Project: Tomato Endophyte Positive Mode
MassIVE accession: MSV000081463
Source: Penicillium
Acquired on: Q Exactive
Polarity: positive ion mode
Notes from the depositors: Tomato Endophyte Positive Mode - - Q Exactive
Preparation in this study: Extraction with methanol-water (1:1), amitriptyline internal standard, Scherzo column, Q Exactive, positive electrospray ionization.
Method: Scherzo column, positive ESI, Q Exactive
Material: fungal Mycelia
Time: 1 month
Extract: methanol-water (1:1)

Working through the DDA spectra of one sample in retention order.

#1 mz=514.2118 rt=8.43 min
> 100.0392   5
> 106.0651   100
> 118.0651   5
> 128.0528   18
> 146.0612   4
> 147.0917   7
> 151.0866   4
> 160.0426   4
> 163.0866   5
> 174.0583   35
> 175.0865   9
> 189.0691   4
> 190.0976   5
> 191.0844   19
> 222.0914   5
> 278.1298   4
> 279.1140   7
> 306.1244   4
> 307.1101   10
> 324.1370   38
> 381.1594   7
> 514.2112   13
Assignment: C25H32N5O5S+; most likely C25H31N5O5S as [M+H]+. No structure assigned. Estimated probability 0.91.
Ranked candidates for C25H31N5O5S [M+H]+: CC1(C)SC(CNC(=O)C(NC(=O)CNC(=O)C(N)c2ccccc2)c2ccccc2)NC1C(=O)O (in silico), p=0.11 | something else, p=0.89
Assigned peaks: 514.2112 precursor | 381.1594 C17H25N4O4S+ (loss of C8H7NO) | 191.0844 C7H15N2O2S+ | 190.0976 C10H12N3O+ | 175.0865 C10H11N2O+ | 174.0583 C7H12NO2S+ | 163.0866 C9H11N2O+ | 160.0426 C6H10NO2S+ | 151.0866 C8H11N2O+ | 147.0917 C9H11N2+ | 128.0528 C6H10NS+ | 118.0651 C8H8N+ | 106.0651 C7H8N+ | 100.0392 C4H6NO2+

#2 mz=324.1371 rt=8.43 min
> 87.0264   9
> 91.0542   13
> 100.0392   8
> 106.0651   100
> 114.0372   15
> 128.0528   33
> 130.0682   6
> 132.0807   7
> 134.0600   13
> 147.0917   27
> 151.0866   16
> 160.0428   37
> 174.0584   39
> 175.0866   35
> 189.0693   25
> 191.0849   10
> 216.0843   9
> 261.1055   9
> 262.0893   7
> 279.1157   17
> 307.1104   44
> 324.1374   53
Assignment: Composition C15H22N3O3S+; not identified further. Likely class: Carboxylic acids and derivatives. Estimated probability 1.00. Possibly an in-source product of 1.
Assigned peaks: 324.1374 precursor | 307.1104 C15H19N2O3S+ (loss of NH3) | 279.1157 C14H19N2O2S+ (loss of CH3NO) | 262.0893 C14H16NO2S+ (loss of CH6N2O) | 261.1055 C14H17N2OS+ (loss of CH5NO2) | 216.0843 C13H14NS+ (loss of C2H8N2O3) | 191.0849 C7H15N2O2S+ (loss of C8H7NO) | 189.0693 C7H13N2O2S+ (loss of C8H9NO) | 175.0866 C10H11N2O+ (loss of C5H11NO2S) | 174.0584 C7H12NO2S+ (loss of C8H10N2O) | 160.0428 C6H10NO2S+ (loss of C9H12N2O) | 151.0866 C8H11N2O+ (loss of C7H11NO2S) | 147.0917 C9H11N2+ (loss of C6H11NO3S) | 134.0600 C8H8NO+ (loss of C7H14N2O2S) | 132.0807 C9H10N+ (loss of C6H12N2O3S) | 130.0682 C6H12NS+ (loss of C9H10N2O3) | 128.0528 C6H10NS+ (loss of C9H12N2O3) | 114.0372 C5H8NS+ | 106.0651 C7H8N+ | 100.0392 C4H6NO2+ | 91.0542 C7H7+ | 87.0264 C4H7S+

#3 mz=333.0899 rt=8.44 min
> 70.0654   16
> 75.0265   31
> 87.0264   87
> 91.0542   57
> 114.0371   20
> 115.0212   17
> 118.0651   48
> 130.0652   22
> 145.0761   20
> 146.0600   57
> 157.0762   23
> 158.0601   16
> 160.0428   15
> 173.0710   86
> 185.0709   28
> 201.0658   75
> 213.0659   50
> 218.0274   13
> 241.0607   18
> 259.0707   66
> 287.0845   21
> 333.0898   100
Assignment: Best ion formula, uncertain: C16H17N2O4S+. Estimated probability 0.69.
Assigned peaks: 333.0898 precursor | 287.0845 C15H15N2O2S+ (loss of CH2O2) | 259.0707 C13H11N2O4+ (loss of C3H6S) | 241.0607 C13H9N2O3+ (loss of C3H8OS) | 218.0274 C11H8NO2S+ (loss of C5H9NO2) | 213.0659 C12H9N2O2+ (loss of C4H8O2S) | 201.0658 C11H9N2O2+ (loss of C5H8O2S) | 185.0709 C11H9N2O+ (loss of C5H8O3S) | 173.0710 C10H9N2O+ (loss of C6H8O3S) | 160.0428 C6H10NO2S+ (loss of C10H7NO2) | 158.0601 C10H8NO+ (loss of C6H9NO3S) | 157.0762 C10H9N2+ (loss of C6H8O4S) | 146.0600 C9H8NO+ (loss of C7H9NO3S) | 145.0761 C9H9N2+ (loss of C7H8O4S) | 130.0652 C9H8N+ | 118.0651 C8H8N+ | 115.0212 C5H7OS+ | 114.0371 C5H8NS+ | 91.0542 C7H7+ | 87.0264 C4H7S+ | 75.0265 C3H7S+ | 70.0654 C4H8N+

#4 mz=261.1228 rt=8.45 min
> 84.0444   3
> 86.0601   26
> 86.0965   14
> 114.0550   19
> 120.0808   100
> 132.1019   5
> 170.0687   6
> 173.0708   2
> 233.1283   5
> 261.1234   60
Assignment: Formula C14H16N2O3, ion [M+H]+. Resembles cyclo(Phe-4-Hyp) (c1ccc(CC2NC(=O)C3CC(O)CN3C2=O)cc1) but not peak for peak; possibly an isomer. Could also be cyclo(-L-Phe-D-6-Hyp) (O=C1C(Cc2ccccc2)NC(=O)C2(O)CCCN12). Belongs to Organic acids and derivatives > Carboxylic acids and derivatives.
Assigned peaks: 261.1234 precursor | 233.1283 C13H17N2O2+ (loss of CO) | 120.0808 C8H10N+ (loss of C6H7NO3) | 114.0550 C5H8NO2+ (loss of C9H9NO)

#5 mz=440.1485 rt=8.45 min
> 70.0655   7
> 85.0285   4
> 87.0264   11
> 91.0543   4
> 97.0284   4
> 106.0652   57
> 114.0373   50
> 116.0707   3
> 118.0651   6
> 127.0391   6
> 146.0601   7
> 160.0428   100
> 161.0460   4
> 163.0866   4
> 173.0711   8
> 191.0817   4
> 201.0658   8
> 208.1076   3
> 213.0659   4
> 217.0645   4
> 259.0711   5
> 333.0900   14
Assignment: C19H26N3O7S+; most likely C19H25N3O7S as [M+H]+. No structure assigned. Estimated probability 0.97.
Assigned peaks: 333.0900 C16H17N2O4S+ (loss of C3H9NO3) | 259.0711 C13H11N2O4+ (loss of C6H15NO3S) | 201.0658 C11H9N2O2+ | 191.0817 C10H11N2O2+ | 173.0711 C10H9N2O+ | 160.0428 C6H10NO2S+ | 146.0601 C9H8NO+ | 127.0391 C6H7O3+ | 118.0651 C8H8N+ | 114.0373 C5H8NS+ | 106.0652 C7H8N+ | 97.0284 C5H5O2+ | 91.0543 C7H7+ | 87.0264 C4H7S+ | 70.0655 C4H8N+

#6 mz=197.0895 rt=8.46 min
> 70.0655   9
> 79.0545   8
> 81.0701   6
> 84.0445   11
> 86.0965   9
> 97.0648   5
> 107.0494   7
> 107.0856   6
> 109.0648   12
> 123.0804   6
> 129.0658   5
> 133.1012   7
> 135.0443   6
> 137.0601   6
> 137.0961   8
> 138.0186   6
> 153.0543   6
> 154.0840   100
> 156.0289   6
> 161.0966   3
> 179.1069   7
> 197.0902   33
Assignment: C7H14N2NaO3+; most likely C7H14N2O3 as [M+Na]+. No structure assigned. Likely class: Carboxylic acids and derivatives. Another ion of the same compound would help confirm this. Estimated probability 0.93.
Assigned peaks: 197.0902 precursor | 154.0840 C6H13NNaO2+ (loss of HNCO) | 129.0658 C5H9N2O2+ (loss of C2H5NaO) | 109.0648 C7H9O+ (loss of H5N2NaO2) | 107.0494 C7H7O+ (loss of H7N2NaO2) | 97.0648 C6H9O+ (loss of CH5N2NaO2) | 86.0965 C5H12N+ (loss of C2H2NNaO3) | 84.0445 C4H6NO+ (loss of C3H8NNaO2) | 81.0701 C6H9+ (loss of CH5N2NaO3) | 79.0545 C6H7+ (loss of CH7N2NaO3) | 70.0655 C4H8N+ (loss of C3H6NNaO3)

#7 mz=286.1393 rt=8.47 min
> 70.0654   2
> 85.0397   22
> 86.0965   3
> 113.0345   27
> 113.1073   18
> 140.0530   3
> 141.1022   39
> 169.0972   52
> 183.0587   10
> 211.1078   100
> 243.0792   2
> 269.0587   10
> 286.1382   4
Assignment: C12H20N3O5+; most likely C12H19N3O5 as [M+H]+. No structure assigned. Likely class: Carboxylic acids and derivatives. Estimated probability 0.96.
Ranked candidates for C12H19N3O5 [M+H]+: CC(C)CC1NC(=O)C(CC(=O)NCC(=O)O)NC1=O (in silico), p=0.20 | something else, p=0.80
Assigned peaks: 286.1382 precursor | 211.1078 C10H15N2O3+ (loss of C2H5NO2) | 169.0972 C8H13N2O2+ (loss of C4H7NO3) | 141.1022 C7H13N2O+ (loss of C5H7NO4) | 113.1073 C6H13N2+ (loss of C6H7NO5) | 113.0345 C4H5N2O2+ (loss of C8H15NO3) | 85.0397 C3H5N2O+

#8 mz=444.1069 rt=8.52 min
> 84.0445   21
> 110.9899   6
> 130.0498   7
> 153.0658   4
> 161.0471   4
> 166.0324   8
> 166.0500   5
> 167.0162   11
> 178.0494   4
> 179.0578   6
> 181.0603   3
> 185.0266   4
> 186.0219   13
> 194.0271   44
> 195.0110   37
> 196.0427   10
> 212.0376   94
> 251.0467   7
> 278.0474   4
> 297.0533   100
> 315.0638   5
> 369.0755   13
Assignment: C17H22N3O9S+; most likely C17H21N3O9S as [M+H]+. No structure assigned. Likely class: Carboxylic acids and derivatives. Estimated probability 0.95.
Assigned peaks: 369.0755 C15H17N2O7S+ (loss of C2H5NO2) | 315.0638 C12H15N2O6S+ (loss of C5H7NO3) | 297.0533 C12H13N2O5S+ (loss of C5H9NO4) | 278.0474 C13H12NO4S+ (loss of C4H10N2O5) | 212.0376 C9H10NO3S+ | 196.0427 C9H10NO2S+ | 195.0110 C9H7O3S+ | 194.0271 C9H8NO2S+ | 186.0219 C7H8NO3S+ | 178.0494 C9H8NO3+ | 167.0162 C8H7O2S+ | 166.0500 C8H8NO3+ | 166.0324 C8H8NOS+ | 130.0498 C5H8NO3+ | 110.9899 C5H3OS+ | 84.0445 C4H6NO+

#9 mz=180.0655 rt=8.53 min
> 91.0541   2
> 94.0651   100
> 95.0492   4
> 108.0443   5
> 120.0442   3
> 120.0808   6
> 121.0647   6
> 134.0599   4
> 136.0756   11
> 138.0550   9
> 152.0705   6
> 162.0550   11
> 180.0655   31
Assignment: [M+H]+, C9H9NO3, CC(=O)Nc1ccc(C(=O)O)cc1, 4-Acetamidobenzoic acid [level 2]. Compound class: Benzene and substituted derivatives.
Assigned peaks: 180.0655 precursor | 162.0550 C9H8NO2+ (loss of H2O) | 138.0550 C7H8NO2+ (loss of C2H2O) | 136.0756 C8H10NO+ (loss of CO2) | 134.0599 C8H8NO+ (loss of CH2O2) | 120.0442 C7H6NO+ (loss of C2H4O2) | 94.0651 C6H8N+ (loss of C3H2O3)

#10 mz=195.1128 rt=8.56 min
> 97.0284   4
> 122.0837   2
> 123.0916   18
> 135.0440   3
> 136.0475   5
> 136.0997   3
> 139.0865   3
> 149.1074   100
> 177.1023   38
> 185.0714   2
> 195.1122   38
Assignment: Composition C10H15N2O2+; not identified further. Estimated probability 0.99.
Ranked candidates for C10H14N2O2 [M+H]+: 3-ethyl-4-(1H-imidazol-5-ylmethyl)oxolan-2-one, CCC1C(=O)OCC1Cc1cnc[nH]1, p=0.11 | Laccarin, CC(O)=C1C(O)=NC2C1=NCCC2C, p=0.07 | 3-(4,5,6,7-tetrahydro-1H-benzimidazol-2-yl)propanoic acid, O=C(O)CCc1nc2c([nH]1)CCCC2, p=0.04 | something else, p=0.78
Assigned peaks: 195.1122 precursor | 177.1023 C10H13N2O+ (loss of H2O) | 149.1074 C9H13N2+ (loss of CH2O2) | 123.0916 C7H11N2+ (loss of C3H4O2) | 97.0284 C5H5O2+ (loss of C5H10N2)

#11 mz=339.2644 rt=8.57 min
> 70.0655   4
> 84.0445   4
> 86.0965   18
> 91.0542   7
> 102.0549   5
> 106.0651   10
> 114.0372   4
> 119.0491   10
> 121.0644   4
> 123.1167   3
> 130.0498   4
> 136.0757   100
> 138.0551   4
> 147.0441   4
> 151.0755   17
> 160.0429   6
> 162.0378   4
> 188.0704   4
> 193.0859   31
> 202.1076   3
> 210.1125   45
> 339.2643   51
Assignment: Best ion formula, uncertain: C19H35N2O3+. Estimated probability 0.67.
Assigned peaks: 339.2643 precursor | 210.1125 C11H16NO3+ (loss of C8H19N) | 151.0755 C9H11O2+ (loss of C10H24N2O) | 147.0441 C9H7O2+ (loss of C10H28N2O) | 136.0757 C8H10NO+ | 130.0498 C5H8NO3+ | 119.0491 C8H7O+ | 106.0651 C7H8N+ | 102.0549 C4H8NO2+ | 91.0542 C7H7+ | 86.0965 C5H12N+

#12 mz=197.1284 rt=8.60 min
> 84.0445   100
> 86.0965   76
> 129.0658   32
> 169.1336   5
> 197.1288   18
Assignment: Composition C10H17N2O2+; not identified further. Likely class: Carboxylic acids and derivatives. Estimated probability 0.93.
Assigned peaks: 197.1288 precursor | 169.1336 C9H17N2O+ (loss of CO) | 129.0658 C5H9N2O2+ (loss of C5H8) | 86.0965 C5H12N+ (loss of C5H5NO2) | 84.0445 C4H6NO+ (loss of C6H11NO)
